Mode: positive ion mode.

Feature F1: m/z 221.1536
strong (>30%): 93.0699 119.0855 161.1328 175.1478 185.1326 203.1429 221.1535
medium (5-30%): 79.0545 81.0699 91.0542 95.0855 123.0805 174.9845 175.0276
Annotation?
Composition C14H21O2+; not identified further. Estimated probability 1.00. RT = 4.0 min.
Peak formulas, by exact mass: 79.0545 C6H7+ | 81.0699 C6H9+ | 91.0542 C7H7+ | 93.0699 C7H9+ | 95.0855 C7H11+ | 119.0855 C9H11+ | 123.0805 C8H11O+ (loss of C6H10O) | 161.1328 C12H17+ (loss of C2H4O2) | 175.1478 C13H19+ (loss of CH2O2) | 185.1326 C14H17+ (loss of 2 H2O) | 203.1429 C14H19O+ (loss of H2O) | 221.1535 C14H21O2+ (precursor)

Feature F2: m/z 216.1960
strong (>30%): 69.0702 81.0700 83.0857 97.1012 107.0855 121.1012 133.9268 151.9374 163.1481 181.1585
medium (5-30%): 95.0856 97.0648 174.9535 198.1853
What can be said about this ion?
Composition C12H26NO2+; not identified further. Estimated probability 1.00. RT = 4.0 min.
Peak formulas, by exact mass: 69.0702 C5H9+ | 81.0700 C6H9+ | 83.0857 C6H11+ | 95.0856 C7H11+ | 97.0648 C6H9O+ | 97.1012 C7H13+ | 107.0855 C8H11+ | 121.1012 C9H13+ (loss of C3H13NO2) | 163.1481 C12H19+ (loss of 2 H2O + NH3) | 181.1585 C12H21O+ (loss of H2O + NH3) | 198.1853 C12H24NO+ (loss of H2O)

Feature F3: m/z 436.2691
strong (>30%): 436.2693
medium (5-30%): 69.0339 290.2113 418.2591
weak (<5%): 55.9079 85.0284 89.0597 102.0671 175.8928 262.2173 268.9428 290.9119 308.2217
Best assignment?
Composition C24H38NO6+; not identified further. Estimated probability 0.91. RT = 4.1 min.
Peak formulas, by exact mass: 69.0339 C4H5O+ | 85.0284 C4H5O2+ | 290.2113 C18H28NO2+ | 308.2217 C18H30NO3+ | 418.2591 C24H36NO5+ (loss of H2O) | 436.2693 C24H38NO6+ (precursor)

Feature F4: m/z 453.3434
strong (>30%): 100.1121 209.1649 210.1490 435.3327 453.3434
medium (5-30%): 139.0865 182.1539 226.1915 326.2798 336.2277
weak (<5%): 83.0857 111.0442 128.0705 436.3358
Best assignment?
Composition C24H45N4O4+; not identified further. Likely class: Lactams. Estimated probability 1.00. RT = 3.0 min.
Peak formulas, by exact mass: 83.0857 C6H11+ | 100.1121 C6H14N+ | 111.0442 C6H7O2+ | 128.0705 C6H10NO2+ | 139.0865 C7H11N2O+ | 182.1539 C11H20NO+ | 209.1649 C12H21N2O+ | 210.1490 C12H20NO2+ | 226.1915 C12H24N3O+ | 326.2798 C18H36N3O2+ | 336.2277 C18H30N3O3+ | 435.3327 C24H43N4O3+ (loss of H2O) | 453.3434 C24H45N4O4+ (precursor)

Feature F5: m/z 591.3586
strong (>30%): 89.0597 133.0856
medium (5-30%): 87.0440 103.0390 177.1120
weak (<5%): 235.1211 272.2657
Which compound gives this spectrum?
C26H54O14, seen as [M+H]+; assigned to HO-PEG13-OH, OCCOCCOCCOCCOCCOCCOCCOCCOCCOCCOCCOCCOCCO. Likely class: Organooxygen compounds. Estimated probability 0.96. RT = 3.1 min.
Ranked candidates for C26H54O14 [M+H]+: HO-PEG13-OH, OCCOCCOCCOCCOCCOCCOCCOCCOCCOCCOCCOCCOCCO: 0.96 | other: 0.04
Peak formulas, by exact mass: 87.0440 C4H7O2+ | 89.0597 C4H9O2+ (*CCOCCO) | 103.0390 C4H7O3+ | 133.0856 C6H13O3+ (*CCOCCOCCO) | 177.1120 C8H17O4+ (*CCOCCOCCOCCO)

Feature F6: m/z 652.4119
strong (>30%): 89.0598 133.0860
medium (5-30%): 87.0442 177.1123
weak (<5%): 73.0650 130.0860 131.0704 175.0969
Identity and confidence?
C28H58O15, [M+NH4]+: HO-PEG14-OH or an isomer (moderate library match). C(O)COCCOCCOCCOCCOCCOCCOCCOCCOCCOCCOCCOCCOCCO. RT = 3.1 min.
Peak formulas, by exact mass: 73.0650 C4H9O+ | 87.0442 C4H7O2+ | 89.0598 C4H9O2+ | 131.0704 C6H11O3+ | 133.0860 C6H13O3+ | 175.0969 C8H15O4+ | 177.1123 C8H17O4+

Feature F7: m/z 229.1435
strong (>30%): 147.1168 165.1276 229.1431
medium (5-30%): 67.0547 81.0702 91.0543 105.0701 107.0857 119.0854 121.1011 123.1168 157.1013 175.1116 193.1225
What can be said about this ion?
[M+H]+ of C12H20O4. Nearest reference: FA 12:2;O2; the fit is partial. RT = 4.0 min.
Peak formulas, by exact mass: 67.0547 C5H7+ | 81.0702 C6H9+ | 91.0543 C7H7+ | 105.0701 C8H9+ | 107.0857 C8H11+ | 119.0854 C9H11+ | 121.1011 C9H13+ | 123.1168 C9H15+ | 147.1168 C11H15+ (loss of CH6O4) | 157.1013 C12H13+ (loss of H8O4) | 165.1276 C11H17O+ (loss of CH2O2 + H2O) | 175.1116 C12H15O+ (loss of 3 H2O) | 193.1225 C12H17O2+ (loss of 2 H2O) | 229.1431 C12H21O4+ (precursor)

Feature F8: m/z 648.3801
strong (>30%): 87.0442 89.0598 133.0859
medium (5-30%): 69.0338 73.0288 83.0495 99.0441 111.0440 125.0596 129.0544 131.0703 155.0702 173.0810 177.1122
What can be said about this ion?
C28H58NO15+; most likely C28H54O15 as [M+NH4]+. No structure assigned. Estimated probability 0.96. RT = 3.0 min.
Ranked candidates for C28H54O15 [M+NH4]+: OCCOCCOCCOCCOCCOCCOC1COC2C(OCCOCCOCCOCCOCCO)COC12 (in silico): 0.14 | other: 0.86
Peak formulas, by exact mass: 69.0338 C4H5O+ | 73.0288 C3H5O2+ | 83.0495 C5H7O+ | 87.0442 C4H7O2+ | 89.0598 C4H9O2+ | 99.0441 C5H7O2+ | 111.0440 C6H7O2+ | 125.0596 C7H9O2+ | 129.0544 C6H9O3+ | 131.0703 C6H11O3+ | 133.0859 C6H13O3+ | 155.0702 C8H11O3+ | 173.0810 C8H13O4+ | 177.1122 C8H17O4+

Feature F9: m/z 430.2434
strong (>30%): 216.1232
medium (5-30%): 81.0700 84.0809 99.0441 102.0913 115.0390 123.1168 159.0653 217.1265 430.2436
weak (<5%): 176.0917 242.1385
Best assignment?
Composition C21H36NO8+; not identified further. Estimated probability 0.99. RT = 3.1 min.
Peak formulas, by exact mass: 81.0700 C6H9+ | 84.0809 C5H10N+ | 99.0441 C5H7O2+ | 102.0913 C5H12NO+ | 115.0390 C5H7O3+ | 123.1168 C9H15+ | 159.0653 C7H11O4+ | 176.0917 C7H14NO4+ | 216.1232 C10H18NO4+ | 242.1385 C12H20NO4+ | 430.2436 C21H36NO8+ (precursor)

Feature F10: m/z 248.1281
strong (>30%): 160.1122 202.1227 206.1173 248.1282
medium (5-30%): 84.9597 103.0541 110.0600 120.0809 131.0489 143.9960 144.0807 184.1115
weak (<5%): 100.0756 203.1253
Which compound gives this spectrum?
C14H18NO3+; most likely C14H17NO3 as [M+H]+. No structure assigned. Estimated probability 0.97. RT = 4.0 min.
Ranked candidates for C14H17NO3 [M+H]+: 2-(4-oxopent-2-en-2-ylamino)-3-phenylpropanoic acid, CC(=O)C=C(C)NC(Cc1ccccc1)C(=O)O: 0.44 | other: 0.56
Peak formulas, by exact mass: 100.0756 C5H10NO+ | 103.0541 C8H7+ | 110.0600 C6H8NO+ | 120.0809 C8H10N+ | 131.0489 C9H7O+ | 144.0807 C10H10N+ | 160.1122 C11H14N+ (loss of C3H4O3) | 184.1115 C13H14N+ (loss of CH2O2 + H2O) | 202.1227 C13H16NO+ (loss of CH2O2) | 206.1173 C12H16NO2+ (loss of C2H2O) | 248.1282 C14H18NO3+ (precursor)

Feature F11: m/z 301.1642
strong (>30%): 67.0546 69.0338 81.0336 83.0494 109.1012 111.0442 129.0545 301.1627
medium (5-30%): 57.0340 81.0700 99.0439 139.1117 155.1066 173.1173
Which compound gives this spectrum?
Composition C15H25O6+; not identified further. Estimated probability 0.97. RT = 3.1 min.
Peak formulas, by exact mass: 57.0340 C3H5O+ | 67.0546 C5H7+ | 69.0338 C4H5O+ | 81.0336 C5H5O+ | 81.0700 C6H9+ | 83.0494 C5H7O+ | 99.0439 C5H7O2+ | 109.1012 C8H13+ | 111.0442 C6H7O2+ | 129.0545 C6H9O3+ | 139.1117 C9H15O+ | 155.1066 C9H15O2+ | 173.1173 C9H17O3+ | 301.1627 C15H25O6+ (precursor)

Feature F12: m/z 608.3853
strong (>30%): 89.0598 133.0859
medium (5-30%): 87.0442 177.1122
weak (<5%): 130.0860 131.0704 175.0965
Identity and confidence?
C26H54O14, [M+NH4]+: HO-PEG13-OH or an isomer (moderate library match). OCCOCCOCCOCCOCCOCCOCCOCCOCCOCCOCCOCCOCCO. RT = 3.0 min.
Peak formulas, by exact mass: 87.0442 C4H7O2+ | 89.0598 C4H9O2+ | 133.0859 C6H13O3+ | 177.1122 C8H17O4+

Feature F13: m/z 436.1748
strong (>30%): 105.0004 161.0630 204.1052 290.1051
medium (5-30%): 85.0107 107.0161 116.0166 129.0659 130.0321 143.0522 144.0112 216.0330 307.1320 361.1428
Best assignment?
C17H30N3O8S+; most likely C17H29N3O8S as [M+H]+. No structure assigned. Likely class: Carboxylic acids and derivatives. Estimated probability 0.98. RT = 3.0 min.
Ranked candidates for C17H29N3O8S [M+H]+: CCCCOC(=O)CCSCC(NC(=O)CCC(N)C(=O)O)C(=O)NCC(=O)O (in silico): 0.22 | other: 0.78
Peak formulas, by exact mass: 85.0107 C4H5S+ | 105.0004 C3H5O2S+ | 107.0161 C3H7O2S+ | 116.0166 C4H6NOS+ | 129.0659 C5H9N2O2+ | 130.0321 C5H8NOS+ | 143.0522 C7H11OS+ | 144.0112 C5H6NO2S+ | 161.0630 C7H13O2S+ | 204.1052 C9H18NO2S+ | 216.0330 C8H10NO4S+ | 290.1051 C12H20NO5S+ | 307.1320 C12H23N2O5S+ | 361.1428 C15H25N2O6S+ (loss of C2H5NO2)

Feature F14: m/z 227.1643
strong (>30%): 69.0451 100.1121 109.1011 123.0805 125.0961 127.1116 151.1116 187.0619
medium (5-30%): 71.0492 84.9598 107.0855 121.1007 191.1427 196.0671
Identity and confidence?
Composition C13H23O3+; not identified further. Estimated probability 0.99. RT = 3.1 min.
Peak formulas, by exact mass: 71.0492 C4H7O+ | 107.0855 C8H11+ | 109.1011 C8H13+ | 121.1007 C9H13+ | 123.0805 C8H11O+ | 125.0961 C8H13O+ | 127.1116 C8H15O+ | 151.1116 C10H15O+ (loss of C3H8O2) | 191.1427 C13H19O+ (loss of 2 H2O)

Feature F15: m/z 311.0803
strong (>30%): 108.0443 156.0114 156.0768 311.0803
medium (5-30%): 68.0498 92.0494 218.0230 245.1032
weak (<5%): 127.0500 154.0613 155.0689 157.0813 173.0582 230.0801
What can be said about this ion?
C12H14N4O4S, seen as [M+H]+. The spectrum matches Sulfadimethoxine, S(=O)(=O)(Nc1cc(OC)nc(OC)n1)c1ccc(N)cc1 (MSI level 2). RT = 3.6 min.
Peak formulas, by exact mass: 92.0494 C6H6N+ (*c1ccc(N)cc1) | 108.0443 C6H6NO+ | 127.0500 C5H7N2O2+ | 154.0613 C6H8N3O2+ (*Nc1cc(OC)nc(OC)n1) | 156.0114 C6H6NO2S+ (*S(=O)(=O)c1ccc(N)cc1) | 156.0768 C6H10N3O2+ (*Nc1cc(OC)nc(OC)n1) | 218.0230 C6H8N3O4S+ (*S(=O)(=O)Nc1cc(OC)nc(OC)n1) | 245.1032 C12H13N4O2+ (loss of H2O2S) | 311.0803 C12H15N4O4S+ (precursor)

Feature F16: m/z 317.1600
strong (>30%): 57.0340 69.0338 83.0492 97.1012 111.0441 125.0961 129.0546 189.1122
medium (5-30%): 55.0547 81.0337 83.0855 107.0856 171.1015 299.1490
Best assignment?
Composition C15H25O7+; not identified further. Estimated probability 0.99. RT = 3.1 min.
Peak formulas, by exact mass: 55.0547 C4H7+ | 57.0340 C3H5O+ | 69.0338 C4H5O+ | 81.0337 C5H5O+ | 83.0492 C5H7O+ | 83.0855 C6H11+ | 97.1012 C7H13+ | 107.0856 C8H11+ | 111.0441 C6H7O2+ | 125.0961 C8H13O+ | 129.0546 C6H9O3+ | 171.1015 C9H15O3+ | 189.1122 C9H17O4+ | 299.1490 C15H23O6+ (loss of H2O)

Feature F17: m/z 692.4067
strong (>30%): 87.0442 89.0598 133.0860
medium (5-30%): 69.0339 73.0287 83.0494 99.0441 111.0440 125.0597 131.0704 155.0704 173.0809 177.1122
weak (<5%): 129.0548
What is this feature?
C30H62NO16+; most likely C30H58O16 as [M+NH4]+. No structure assigned. Estimated probability 0.97. RT = 3.1 min.
Peak formulas, by exact mass: 69.0339 C4H5O+ | 73.0287 C3H5O2+ | 83.0494 C5H7O+ | 87.0442 C4H7O2+ | 89.0598 C4H9O2+ | 99.0441 C5H7O2+ | 111.0440 C6H7O2+ | 125.0597 C7H9O2+ | 129.0548 C6H9O3+ | 131.0704 C6H11O3+ | 133.0860 C6H13O3+ | 155.0704 C8H11O3+ | 173.0809 C8H13O4+ | 177.1122 C8H17O4+

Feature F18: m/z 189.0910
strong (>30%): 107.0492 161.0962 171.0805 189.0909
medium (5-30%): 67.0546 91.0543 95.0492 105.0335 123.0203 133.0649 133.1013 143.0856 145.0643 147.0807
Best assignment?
Composition C12H13O2+; not identified further. Estimated probability 1.00. RT = 4.0 min.
Peak formulas, by exact mass: 67.0546 C5H7+ | 91.0543 C7H7+ (loss of C5H6O2) | 95.0492 C6H7O+ (loss of C6H6O) | 105.0335 C7H5O+ (loss of C5H8O) | 107.0492 C7H7O+ (loss of C5H6O) | 133.0649 C9H9O+ (loss of C3H4O) | 133.1013 C10H13+ (loss of C2O2) | 143.0856 C11H11+ (loss of CH2O2) | 145.0643 C10H9O+ (loss of C2H4O) | 147.0807 C10H11O+ (loss of C2H2O) | 161.0962 C11H13O+ (loss of CO) | 171.0805 C12H11O+ (loss of H2O) | 189.0909 C12H13O2+ (precursor)

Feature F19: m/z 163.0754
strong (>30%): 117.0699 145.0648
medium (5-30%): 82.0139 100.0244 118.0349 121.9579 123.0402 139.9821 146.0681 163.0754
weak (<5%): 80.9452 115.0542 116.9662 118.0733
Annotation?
Composition C10H11O2+; not identified further. May be an in-source fragment. Estimated probability 1.00. RT = 4.1 min.
Peak formulas, by exact mass: 117.0699 C9H9+ (loss of CH2O2) | 145.0648 C10H9O+ (loss of H2O) | 163.0754 C10H11O2+ (precursor)

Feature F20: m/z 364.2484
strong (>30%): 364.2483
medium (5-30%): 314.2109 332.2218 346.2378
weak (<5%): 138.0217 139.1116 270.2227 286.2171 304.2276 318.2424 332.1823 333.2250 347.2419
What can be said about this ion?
C21H34NO4+; most likely C21H33NO4 as [M+H]+. No structure assigned. Likely class: Prenol lipids. Estimated probability 0.96. RT = 4.1 min.
Ranked candidates for C21H33NO4 [M+H]+: CCN1CC2CCC(OC)C34C2CC(C13)C1(O)CC(O)C2CC4C1C2O (in silico): 0.06 | COC1CC2(O)C3CC4C5(C)CCC(O)C4(C4CC1C(O)C42)C3N(C)C5 (in silico): 0.05 | other: 0.89
Peak formulas, by exact mass: 286.2171 C19H28NO+ (loss of C2H6O3) | 304.2276 C19H30NO2+ (loss of C2H4O2) | 314.2109 C20H28NO2+ (loss of CH6O2) | 318.2424 C20H32NO2+ (loss of CH2O2) | 332.2218 C20H30NO3+ (loss of CH4O) | 346.2378 C21H32NO3+ (loss of H2O) | 364.2483 C21H34NO4+ (precursor)

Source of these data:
Source: Mus musculus
Mass spectrometer: Q Exactive
Study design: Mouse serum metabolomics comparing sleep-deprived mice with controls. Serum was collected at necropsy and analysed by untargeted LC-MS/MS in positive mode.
Material: serum
Treatment: sleep deprivation
Method: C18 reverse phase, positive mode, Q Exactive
Strain: C57BL/6N
Extract: methanol-water (4:1)
Study: ONR Primary - plasma
Tags: sleep, GNPS, plasma, metabolomics
